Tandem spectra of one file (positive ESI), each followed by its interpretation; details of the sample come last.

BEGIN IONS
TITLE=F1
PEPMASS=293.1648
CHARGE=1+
167.0728 100
204.0805 36 C15H10N+ (loss of C4H11NO)
166.0658 31 C12H8N+ (loss of C7H13NO)
130.0650 23 C9H8N+ (loss of C10H13NO)
180.0806 23 C13H10N+ (loss of C6H11NO)
217.0881 23
191.0733 16
139.0539 15 C11H7+ (loss of C8H14N2O)
216.0807 14 C16H10N+ (loss of C3H11NO)
115.0540 14 C9H7+ (loss of C10H14N2O)
128.0567 14
140.0564 13
152.0612 12
205.0845 12
103.0542 12 C8H7+ (loss of C11H14N2O)
165.0690 12 C13H9+ (loss of C6H12N2O)
203.0734 11
117.0575 10
190.0674 10
127.0537 9 C10H7+ (loss of C9H14N2O)
218.0929 9
181.0852 9
END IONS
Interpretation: Ion formula C19H21N2O+; adduct and structure open. Class: Indoles and derivatives. (p = 1.00).

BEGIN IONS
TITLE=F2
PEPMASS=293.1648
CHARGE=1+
167.0733 100
130.0652 52 C9H8N+ (loss of C10H13NO)
204.0810 50 C15H10N+ (loss of C4H11NO)
210.0916 29 C14H12NO+ (loss of C5H9N)
168.0775 28
217.0883 24
218.0953 23 C16H12N+ (loss of C3H9NO)
205.0861 22
180.0807 20 C13H10N+ (loss of C6H11NO)
182.0957 15 C13H12N+ (loss of C6H9NO)
206.0941 14 C15H12N+ (loss of C4H9NO)
181.0869 10
192.0803 10 C14H10N+ (loss of C5H11NO)
191.0739 9
219.1001 9
117.0596 9
128.0555 8
115.0538 8 C9H7+ (loss of C10H14N2O)
103.0543 7 C8H7+ (loss of C11H14N2O)
165.0698 7 C13H9+ (loss of C6H12N2O)
154.0661 7 C11H8N+ (loss of C8H13NO)
166.0674 7
END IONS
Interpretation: Ion formula C19H21N2O+; adduct and structure open. Class: Indoles and derivatives. (p = 1.00).

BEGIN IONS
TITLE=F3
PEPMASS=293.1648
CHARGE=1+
210.0917 100 C14H12NO+ (loss of C5H9N)
172.0757 29 C11H10NO+ (loss of C8H11N)
130.0652 26 C9H8N+ indolylmethyl (quinolinium)
220.1109 18 C16H14N+ (loss of C3H7NO)
205.0878 14
219.1032 13
167.0730 12
218.0957 11 C16H12N+ (loss of C3H9NO)
234.1237 10
204.0809 10 C15H10N+ (loss of C4H11NO)
217.0890 9
233.0859 8
206.0946 8 C15H12N+ (loss of C4H9NO)
182.0959 7 C13H12N+ (loss of C6H9NO)
222.1253 7 C16H16N+ (loss of C3H5NO)
138.0911 7 C8H12NO+ (loss of C11H9N)
247.1008 7
221.1126 6
156.0804 5 C11H10N+ (loss of C8H11NO)
180.0808 5 C13H10N+ (loss of C6H11NO)
207.1023 5
168.0785 5
END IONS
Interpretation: Putatively Ervitsine (C19H20N2O, [M+H]+): C=C1C2CC(=O)c3[nH]c4ccccc4c3C1N(C)CC2=CC.

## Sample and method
Study design: A spectral library of 172 monoterpene indole alkaloid reference compounds was recorded by LC-MS/MS from eight natural product laboratories. Each run is a single pure standard; the library was validated by dereplicating a Catharanthus roseus leaf extract.
Material: standard: Ervitsine
Method: Agilent 6530 ESI-Q-TOF positive mode, C18, MS/MS 30/50/70 eV
Extract: methanol
Run type: standard
Dataset: MetaboLights MTBLS142 - GNPS Collected tandem mass spectrometry data on monoterpene indole alkaloids from natural product chemistry research
Tags: GNPS Metabolomics MetaboLights
